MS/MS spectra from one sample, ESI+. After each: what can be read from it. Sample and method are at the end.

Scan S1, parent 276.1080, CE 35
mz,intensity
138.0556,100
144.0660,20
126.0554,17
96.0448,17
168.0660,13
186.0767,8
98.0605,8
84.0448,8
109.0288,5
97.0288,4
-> Composition C11H18NO7+; not identified further. Class: Organooxygen compounds. Confidence 1.00. RT = 263 s.
Annotated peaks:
84.0448 = C4H6NO+ (C7H12O6 lost)
96.0448 = C5H6NO+ (C6H12O6 lost)
97.0288 = C5H5O2+ (C6H13NO5 lost)
98.0605 = C5H8NO+ (C6H10O6 lost)
109.0288 = C6H5O2+ (C5H13NO5 lost)
126.0554 = C6H8NO2+ (C5H10O5 lost)
138.0556 = C7H8NO2+ (C4H10O5 lost)
144.0660 = C6H10NO3+ (C5H8O4 lost)
168.0660 = C8H10NO3+ (C3H8O4 lost)
186.0767 = C8H12NO4+ (C3H6O3 lost)

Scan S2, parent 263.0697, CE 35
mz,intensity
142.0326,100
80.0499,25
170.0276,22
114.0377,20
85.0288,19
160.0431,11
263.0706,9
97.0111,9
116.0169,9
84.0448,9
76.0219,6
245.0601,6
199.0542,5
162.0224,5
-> Composition C9H15N2O5S+; not identified further. Class: Carboxylic acids and derivatives. Confidence 0.99. RT = 254 s.
Possible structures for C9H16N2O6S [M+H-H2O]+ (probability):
O=C(O)CCC(O)NC(CS)C(=O)NCC(=O)O (in silico) 16%
none of these 84%
Annotated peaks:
76.0219 = C2H6NS+ (C7H9NO5 lost)
80.0499 = C5H6N+ (C4H9NO5S lost)
84.0448 = C4H6NO+ (C5H9NO4S lost)
85.0288 = C4H5O2+ (C5H10N2O3S lost)
97.0111 = C5H5S+ (C4H10N2O5 lost)
114.0377 = C5H8NS+ (C4H7NO5 lost)
116.0169 = C4H6NOS+ (C5H9NO4 lost)
142.0326 = C6H8NOS+ (C3H7NO4 lost)
160.0431 = C6H10NO2S+ (C3H5NO3 lost)
162.0224 = C5H8NO3S+ (C4H7NO2 lost)
170.0276 = C7H8NO2S+ (C2H7NO3 lost)
199.0542 = C8H11N2O2S+ (CH2O2 + H2O lost)
245.0601 = C9H13N2O4S+ (H2O lost)
263.0706 = C9H15N2O5S+ precursor

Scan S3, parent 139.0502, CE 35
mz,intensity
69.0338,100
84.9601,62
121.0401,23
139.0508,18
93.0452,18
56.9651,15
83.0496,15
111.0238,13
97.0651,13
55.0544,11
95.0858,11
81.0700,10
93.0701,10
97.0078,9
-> Ion C6H7N2O2+, likely [M+H]+ of C6H6N2O2; structure open. Confidence 0.96. RT = 87 s.
Possible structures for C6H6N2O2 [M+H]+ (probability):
Urocanic acid, O=C(O)C=Cc1cnc[nH]1 44%
2-(1H-pyrimidin-6-ylidene)acetic acid, O=C(O)C=C1C=CN=CN1 10%
2-cyanoethyl-isoxazolin-5-one, N#CCCC1=NOC(=O)C1 3%
1H-1,4-diazepine-7-carboxylic acid, O=C(O)C1=CC=NC=CN1 3%
3-imino-4H-pyridine-2-carboxylic acid, N=C1CC=CN=C1C(=O)O 3%
none of these 37%
Annotated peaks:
55.0544 = C4H7+ (C2N2O2 lost)
69.0338 = C4H5O+ (C2H2N2O lost)
83.0496 = C5H7O+ (CN2O lost)
93.0452 = C5H5N2+ (CH2O2 lost)
121.0401 = C6H5N2O+ (H2O lost)
139.0508 = C6H7N2O2+ precursor

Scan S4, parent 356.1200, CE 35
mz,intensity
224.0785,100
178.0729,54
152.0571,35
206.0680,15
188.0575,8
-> Ion C13H18N5O7+, likely [M+H]+ of C13H17N5O7; structure open. Class: Purine nucleosides. Confidence 0.99. RT = 255 s.
Possible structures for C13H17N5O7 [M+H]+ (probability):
CC(Nc1nc(O)c2ncn(C3OC(CO)C(O)C3O)c2n1)C(=O)O 24%
O=C(O)CCNc1nc2c(ncn2C2OC(CO)C(O)C2O)c(=O)[nH]1 4%
CC(=O)C(O)Nc1nc2c(ncn2C2OC(CO)C(O)C2O)c(=O)[nH]1 (in silico) 4%
none of these 68%
Annotated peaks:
152.0571 = C5H6N5O+
178.0729 = C7H8N5O+ (C6H10O6 lost)
188.0575 = C8H6N5O+ (C5H12O6 lost)
206.0680 = C8H8N5O2+ (C5H10O5 lost)
224.0785 = C8H10N5O3+ (C5H8O4 lost)

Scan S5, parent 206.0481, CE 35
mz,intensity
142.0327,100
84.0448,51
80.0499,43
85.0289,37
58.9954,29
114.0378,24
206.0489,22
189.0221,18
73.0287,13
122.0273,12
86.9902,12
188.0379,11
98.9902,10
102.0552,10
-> Ion C7H12NO4S+, likely [M+H]+ of C7H11NO4S; structure open. Class: Carboxylic acids and derivatives. Confidence 0.91. RT = 131 s.
Possible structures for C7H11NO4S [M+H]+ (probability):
4-[[(1R)-1-carboxy-2-sulfanylethyl]amino]but-2-enoic acid, O=C(O)C=CCNC(CS)C(=O)O 17%
O=C(O)CCC1NC(C(=O)O)CS1 (in silico) 13%
4-[(2R)-2-amino-2-carboxyethyl]sulfanylbut-2-enoic acid, NC(CSCC=CC(=O)O)C(=O)O 4%
none of these 66%
Annotated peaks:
58.9954 = C2H3S+ (C5H9NO4 lost)
73.0287 = C3H5O2+ (C4H7NO2S lost)
80.0499 = C5H6N+ (C2H6O4S lost)
84.0448 = C4H6NO+ (C3H6O3S lost)
85.0289 = C4H5O2+ (C3H7NO2S lost)
86.9902 = C3H3OS+ (C4H9NO3 lost)
98.9902 = C4H3OS+ (C3H9NO3 lost)
102.0552 = C4H8NO2+ (C3H4O2S lost)
114.0378 = C5H8NS+ (C2H4O4 lost)
122.0273 = C3H8NO2S+ (C4H4O2 lost)
142.0327 = C6H8NOS+ (CH2O2 + H2O lost)
188.0379 = C7H10NO3S+ (H2O lost)
189.0221 = C7H9O4S+ (NH3 lost)
206.0489 = C7H12NO4S+ precursor

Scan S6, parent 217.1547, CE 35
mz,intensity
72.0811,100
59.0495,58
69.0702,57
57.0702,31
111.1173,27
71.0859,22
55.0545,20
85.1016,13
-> Ion C10H21N2O3+, likely [M+H]+ of C10H20N2O3; structure open. Class: Carboxylic acids and derivatives. Confidence 0.96. RT = 259 s.
Annotated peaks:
55.0545 = C4H7+ (C6H14N2O3 lost)
57.0702 = C4H9+ (C6H12N2O3 lost)
59.0495 = C3H7O+ (C7H14N2O2 lost)
69.0702 = C5H9+ (C5H12N2O3 lost)
71.0859 = C5H11+ (C5H10N2O3 lost)
72.0811 = C4H10N+ (C6H11NO3 lost)
85.1016 = C6H13+ (C4H8N2O3 lost)
111.1173 = C8H15+ (C2H6N2O3 lost)

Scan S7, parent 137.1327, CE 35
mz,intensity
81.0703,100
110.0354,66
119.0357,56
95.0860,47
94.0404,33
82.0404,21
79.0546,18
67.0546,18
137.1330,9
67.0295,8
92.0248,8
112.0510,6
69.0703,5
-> Composition C10H17+; not identified further. Confidence 0.97. RT = 100 s.
Annotated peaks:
67.0546 = C5H7+ (C5H10 lost)
69.0703 = C5H9+ (C5H8 lost)
79.0546 = C6H7+ (C4H10 lost)
81.0703 = C6H9+ (C4H8 lost)
95.0860 = C7H11+ (C3H6 lost)
137.1330 = C10H17+ precursor

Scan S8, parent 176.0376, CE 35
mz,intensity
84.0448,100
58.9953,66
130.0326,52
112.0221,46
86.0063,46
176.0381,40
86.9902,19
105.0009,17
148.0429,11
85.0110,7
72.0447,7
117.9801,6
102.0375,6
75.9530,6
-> Composition C6H10NO3S+; not identified further. Class: Carboxylic acids and derivatives. Confidence 0.99. RT = 173 s.
Possible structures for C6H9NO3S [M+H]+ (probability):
2-acetyl-1,3-thiazolidine-4-carboxylic acid, CC(=O)C1NC(C(=O)O)CS1 27%
O=CCC1NC(C(=O)O)CS1 (in silico) 3%
none of these 70%
Annotated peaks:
58.9953 = C2H3S+ (C4H7NO3 lost)
72.0447 = C3H6NO+ (C3H4O2S lost)
84.0448 = C4H6NO+ (C2H4O2S lost)
85.0110 = C4H5S+ (C2H5NO3 lost)
86.0063 = C3H4NS+ (C3H6O3 lost)
86.9902 = C3H3OS+ (C3H7NO2 lost)
102.0375 = C4H8NS+ (C2H2O3 lost)
105.0009 = C3H5O2S+ (C3H5NO lost)
112.0221 = C5H6NS+ (CH2O2 + H2O lost)
130.0326 = C5H8NOS+ (CH2O2 lost)
148.0429 = C5H10NO2S+ (CO lost)
176.0381 = C6H10NO3S+ precursor

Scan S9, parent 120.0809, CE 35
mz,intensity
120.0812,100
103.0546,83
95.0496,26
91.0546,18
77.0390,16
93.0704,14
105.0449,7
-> Composition C8H10N+; not identified further. Possibly formed in the source. Confidence 1.00. RT = 271 s.
Annotated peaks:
77.0390 = C6H5+ (C2H5N lost)
91.0546 = C7H7+ (CH3N lost)
93.0704 = C7H9+ (HCN lost)
103.0546 = C8H7+ (NH3 lost)
120.0812 = C8H10N+ precursor

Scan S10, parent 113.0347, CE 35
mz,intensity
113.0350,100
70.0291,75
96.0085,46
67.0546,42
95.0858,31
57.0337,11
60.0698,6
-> Ion C4H5N2O2+, likely [M+H]+ of C4H4N2O2; structure open. Confidence 1.00. RT = 146 s.
Possible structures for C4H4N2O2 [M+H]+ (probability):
Uracil, O=c1cc[nH]c(=O)[nH]1 32%
none of these 68%
Annotated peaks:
57.0337 = C3H5O+ (CN2O lost)
70.0291 = C3H4NO+ (HNCO lost)
96.0085 = C4H2NO2+ (NH3 lost)
113.0350 = C4H5N2O2+ precursor

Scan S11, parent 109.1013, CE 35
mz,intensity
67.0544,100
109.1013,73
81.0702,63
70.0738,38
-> Composition C8H13+; not identified further. Possibly formed in the source. Confidence 0.96. RT = 252 s.
Annotated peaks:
67.0544 = C5H7+ (C3H6 lost)
81.0702 = C6H9+ (C2H4 lost)
109.1013 = C8H13+ precursor

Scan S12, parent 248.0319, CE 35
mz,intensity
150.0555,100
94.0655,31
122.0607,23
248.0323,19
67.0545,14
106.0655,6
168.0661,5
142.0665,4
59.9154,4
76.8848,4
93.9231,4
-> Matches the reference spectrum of Pyridoxal 5'-phosphate. Formula C8H10NO6P, ion [M+H]+, structure Cc1ncc(COP(=O)(O)O)c(C=O)c1O. Regioisomers cannot be ruled out by MS2. (Pyridines and derivatives). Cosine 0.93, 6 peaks. RT = 121 s.
Annotated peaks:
67.0545 = C5H7+ (C3H4NO6P lost)
94.0655 = C6H8N+ (C2H3O6P lost)
106.0655 = C7H8N+ (CH3O6P lost)
122.0607 = C7H8NO+ (CH3O5P lost)
150.0555 = C8H8NO2+ (H3PO4 lost)
168.0661 = C8H10NO3+ (HPO3 lost)
248.0323 = C8H11NO6P+ precursor

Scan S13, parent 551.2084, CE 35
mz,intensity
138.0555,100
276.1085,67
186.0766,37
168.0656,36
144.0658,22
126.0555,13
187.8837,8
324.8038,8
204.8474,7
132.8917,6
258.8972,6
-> Composition C22H35N2O14+; not identified further. Confidence 0.94. RT = 265 s.
Annotated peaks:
126.0555 = C6H8NO2+
138.0555 = C7H8NO2+
144.0658 = C6H10NO3+
168.0656 = C8H10NO3+
186.0766 = C8H12NO4+
276.1085 = C11H18NO7+

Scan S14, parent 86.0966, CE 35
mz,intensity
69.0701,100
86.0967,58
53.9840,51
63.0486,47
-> Composition C5H12N+; not identified further. Confidence 1.00. RT = 164 s.
Annotated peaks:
69.0701 = C5H9+ (NH3 lost)
86.0967 = C5H12N+ precursor

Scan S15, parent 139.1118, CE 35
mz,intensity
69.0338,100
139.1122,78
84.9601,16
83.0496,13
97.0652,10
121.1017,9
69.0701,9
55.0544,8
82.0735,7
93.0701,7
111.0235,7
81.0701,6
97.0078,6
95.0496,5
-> Ion C9H15O+, likely [M+H]+ of C9H14O; structure open. Class: Organooxygen compounds. Confidence 0.83. RT = 249 s.
Possible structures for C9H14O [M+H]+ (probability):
Isophorone, CC1=CC(=O)CC(C)(C)C1 49%
3,4,5-trimethylcyclohex-2-en-1-one, CC1=CC(=O)CC(C)C1C 9%
3,5-dimethylcyclohept-2-en-1-one, CC1=CC(=O)CCC(C)C1 5%
5-ethyl-3-methylcyclohex-2-en-1-one, CCC1CC(=O)C=C(C)C1 5%
none of these 32%
Annotated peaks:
55.0544 = C4H7+ (C5H8O lost)
69.0338 = C4H5O+ (C5H10 lost)
69.0701 = C5H9+ (C4H6O lost)
81.0701 = C6H9+ (C3H6O lost)
83.0496 = C5H7O+ (C4H8 lost)
93.0701 = C7H9+ (C2H6O lost)
95.0496 = C6H7O+ (C3H8 lost)
97.0652 = C6H9O+ (C3H6 lost)
121.1017 = C9H13+ (H2O lost)
139.1122 = C9H15O+ precursor

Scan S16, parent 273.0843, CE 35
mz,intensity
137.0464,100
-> Composition C10H9N8O2+; not identified further. Class: Imidazopyrimidines. Confidence 0.98. RT = 99 s.
Annotated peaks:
137.0464 = C5H5N4O+ (C5H4N4O lost)

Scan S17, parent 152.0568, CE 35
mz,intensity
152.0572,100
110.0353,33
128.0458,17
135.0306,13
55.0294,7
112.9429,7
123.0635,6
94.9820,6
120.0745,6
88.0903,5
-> Composition C5H6N5O+; not identified further. Confidence 1.00. RT = 205 s.
Annotated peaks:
55.0294 = C2H3N2+ (C3H3N3O lost)
110.0353 = C4H4N3O+ (CH2N2 lost)
135.0306 = C5H3N4O+ (NH3 lost)
152.0572 = C5H6N5O+ precursor

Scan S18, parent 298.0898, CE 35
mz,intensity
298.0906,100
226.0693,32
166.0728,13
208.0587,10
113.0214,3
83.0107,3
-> Ion C11H17NNaO7+, likely [M+Na]+ of C11H17NO7; structure open. Confidence 0.91. RT = 263 s.
Possible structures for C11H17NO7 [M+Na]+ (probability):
CC(O)=NC1C2OCC(O2)C(O)C1OC(C)C(=O)O 45%
CC(=O)NC1C2COC(O2)C(O)C1OC(C)C(=O)O 9%
none of these 46%
Annotated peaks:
83.0107 = C2H4NaO2+
113.0214 = C3H6NaO3+ (C8H11NO4 lost)
208.0587 = C8H11NNaO4+ (C3H6O3 lost)
226.0693 = C8H13NNaO5+ (C3H4O2 lost)
298.0906 = C11H17NNaO7+ precursor

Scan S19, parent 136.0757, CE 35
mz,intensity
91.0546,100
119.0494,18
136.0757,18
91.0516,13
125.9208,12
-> Composition C8H10NO+; not identified further. Possibly formed in the source. Confidence 0.96. RT = 160 s.
Annotated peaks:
91.0546 = C7H7+ (CH3NO lost)
119.0494 = C8H7O+ (NH3 lost)
136.0757 = C8H10NO+ precursor

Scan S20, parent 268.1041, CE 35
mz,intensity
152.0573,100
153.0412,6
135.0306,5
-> C10H13N5O4, seen as [M+H]+. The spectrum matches 2'-Deoxyguanosine, N=c1nc(O)c2ncn(C3CC(O)C(CO)O3)c2[nH]1 (MSI level 2). Isomers are not excluded. (Purine nucleosides). RT = 244 s.
Annotated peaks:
135.0306 = C5H3N4O+ (C5H11NO3 lost)
152.0573 = C5H6N5O+ (C5H8O3 lost)
153.0412 = C5H5N4O2+ (C5H9NO2 lost)

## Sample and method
Sample origin: Vibrio cholerae
Mass spectrometer: Thermo Fusion Orbitrap
Sample metadata: method: rp pos; material: bacterial cells; strain: N16961 background; sample source: Bacterial origin; factor: mutanat
Dataset: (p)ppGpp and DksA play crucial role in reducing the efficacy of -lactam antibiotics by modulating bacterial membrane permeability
